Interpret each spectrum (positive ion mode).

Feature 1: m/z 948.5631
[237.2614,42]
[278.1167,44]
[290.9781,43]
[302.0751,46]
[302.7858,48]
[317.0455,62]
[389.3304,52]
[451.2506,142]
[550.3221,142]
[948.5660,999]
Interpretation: No confident match or formula. Eluted at 9.3 min.

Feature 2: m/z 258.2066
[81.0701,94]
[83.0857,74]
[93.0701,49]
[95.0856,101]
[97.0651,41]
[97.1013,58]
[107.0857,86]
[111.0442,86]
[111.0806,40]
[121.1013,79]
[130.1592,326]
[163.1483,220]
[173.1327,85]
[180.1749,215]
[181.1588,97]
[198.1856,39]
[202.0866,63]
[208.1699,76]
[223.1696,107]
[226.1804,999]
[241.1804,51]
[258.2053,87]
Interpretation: Ion formula C14H28NO3+; adduct and structure open. Eluted at 9.3 min.
Annotated peaks: m/z 81.0701 C6H9+; m/z 83.0857 C6H11+; m/z 93.0701 C7H9+; m/z 95.0856 C7H11+; m/z 97.0651 C6H9O+; m/z 97.1013 C7H13+; m/z 107.0857 C8H11+; m/z 111.0442 C6H7O2+; m/z 121.1013 C9H13+; m/z 130.1592 C8H20N+; m/z 163.1483 C12H19+ (C2H9NO3 lost); m/z 173.1327 C13H17+ (CH11NO3 lost); m/z 180.1749 C12H22N+ (C2H6O3 lost); m/z 181.1588 C12H21O+ (C2H7NO2 lost); m/z 208.1699 C13H22NO+ (CH6O2 lost); m/z 223.1696 C14H23O2+ (H2O + NH3 lost); m/z 226.1804 C13H24NO2+ (CH4O lost); m/z 241.1804 C14H25O3+ (NH3 lost); m/z 258.2053 C14H28NO3+ precursor

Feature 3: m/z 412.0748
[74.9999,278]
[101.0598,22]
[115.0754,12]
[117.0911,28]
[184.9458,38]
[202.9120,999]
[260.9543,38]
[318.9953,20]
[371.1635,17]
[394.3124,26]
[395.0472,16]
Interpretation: Unknown. Eluted at 9.2 min.

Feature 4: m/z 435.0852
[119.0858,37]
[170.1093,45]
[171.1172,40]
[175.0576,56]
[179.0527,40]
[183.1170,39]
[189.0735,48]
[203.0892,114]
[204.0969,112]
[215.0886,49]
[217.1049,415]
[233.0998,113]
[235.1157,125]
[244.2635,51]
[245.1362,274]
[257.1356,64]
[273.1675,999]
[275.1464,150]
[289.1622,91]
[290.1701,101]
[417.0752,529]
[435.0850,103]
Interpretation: No confident match or formula. Eluted at 9.1 min.

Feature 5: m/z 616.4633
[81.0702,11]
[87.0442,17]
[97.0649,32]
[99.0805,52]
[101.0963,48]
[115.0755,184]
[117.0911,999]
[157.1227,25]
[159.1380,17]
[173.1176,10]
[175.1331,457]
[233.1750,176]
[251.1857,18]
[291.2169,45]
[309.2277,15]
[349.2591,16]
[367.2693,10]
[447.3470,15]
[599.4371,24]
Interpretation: [M+NH4]+ of C30H62O11: PPG (10), CC(O)COC(C)COC(C)COC(C)COC(C)COC(C)COC(C)COC(C)COC(C)COC(C)CO, or an isomer much like it. Class: Organooxygen compounds. Eluted at 9.2 min.
Annotated peaks: m/z 99.0805 C6H11O+; m/z 101.0963 C6H13O+; m/z 115.0755 C6H11O2+; m/z 117.0911 C6H13O2+; m/z 175.1331 C9H19O3+; m/z 233.1750 C12H25O4+; m/z 291.2169 C15H31O5+
Chance of each structure for C30H62O11 [M+NH4]+: PPG (10), CC(O)COC(C)COC(C)COC(C)COC(C)COC(C)COC(C)COC(C)COC(C)COC(C)CO: 0.48; CC(O)COC(C)COC(C)COC(C)COC(C)COCC(C)OCC(C)OCC(C)OCC(C)OCC(C)O: 0.10; not listed: 0.42

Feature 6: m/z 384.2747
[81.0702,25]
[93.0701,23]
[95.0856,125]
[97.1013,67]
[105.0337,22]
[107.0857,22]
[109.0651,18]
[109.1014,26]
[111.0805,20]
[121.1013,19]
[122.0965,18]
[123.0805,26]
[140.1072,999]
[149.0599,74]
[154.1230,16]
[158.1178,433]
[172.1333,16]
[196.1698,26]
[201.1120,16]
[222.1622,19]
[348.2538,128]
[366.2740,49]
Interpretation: Ion C21H38NO5+, likely [M+H]+ of C21H37NO5; structure open. Eluted at 9.1 min.
Annotated peaks: m/z 95.0856 C7H11+; m/z 97.1013 C7H13+; m/z 140.1072 C8H14NO+; m/z 149.0599 C9H9O2+; m/z 158.1178 C8H16NO2+; m/z 348.2538 C21H34NO3+ (2 H2O lost)
Chance of each structure for C21H37NO5 [M+H]+: O=C(O)CCCCCCCCCCCC(=O)NCC1CCC(C(=O)O)CC1 (in silico): 0.12; not listed: 0.88

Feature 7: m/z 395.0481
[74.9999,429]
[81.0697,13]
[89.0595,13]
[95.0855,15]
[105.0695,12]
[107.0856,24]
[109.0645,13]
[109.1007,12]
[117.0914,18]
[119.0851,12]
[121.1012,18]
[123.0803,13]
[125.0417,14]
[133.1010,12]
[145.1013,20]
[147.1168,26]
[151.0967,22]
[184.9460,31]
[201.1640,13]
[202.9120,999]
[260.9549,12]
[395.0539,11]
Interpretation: No annotation. Eluted at 9.2 min.

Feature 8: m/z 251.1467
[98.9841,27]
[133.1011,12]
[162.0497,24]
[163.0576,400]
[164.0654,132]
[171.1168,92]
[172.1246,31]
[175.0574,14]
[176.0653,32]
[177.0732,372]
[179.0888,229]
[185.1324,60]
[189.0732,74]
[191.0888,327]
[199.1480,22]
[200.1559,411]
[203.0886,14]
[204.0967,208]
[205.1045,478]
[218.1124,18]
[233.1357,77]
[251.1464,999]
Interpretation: Best ion formula, uncertain: C15H23OS+. Eluted at 9.4 min.
Annotated peaks: m/z 163.0576 C10H11S+ (C5H12O lost); m/z 164.0654 C10H12S+•; m/z 171.1168 C13H15+ (C2H8OS lost); m/z 177.0732 C11H13S+ (C4H10O lost); m/z 179.0888 C11H15S+ (C4H8O lost); m/z 185.1324 C14H17+ (CH6OS lost); m/z 189.0732 C12H13S+ (C3H10O lost); m/z 191.0888 C12H15S+ (C3H8O lost); m/z 199.1480 C15H19+ (H4OS lost); m/z 200.1559 C15H20+•; m/z 204.0967 C13H16S+•; m/z 205.1045 C13H17S+ (C2H6O lost); m/z 233.1357 C15H21S+ (H2O lost); m/z 251.1464 C15H23OS+ precursor

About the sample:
Source given for the study: environmental samples
MS platform: Q Exactive
Study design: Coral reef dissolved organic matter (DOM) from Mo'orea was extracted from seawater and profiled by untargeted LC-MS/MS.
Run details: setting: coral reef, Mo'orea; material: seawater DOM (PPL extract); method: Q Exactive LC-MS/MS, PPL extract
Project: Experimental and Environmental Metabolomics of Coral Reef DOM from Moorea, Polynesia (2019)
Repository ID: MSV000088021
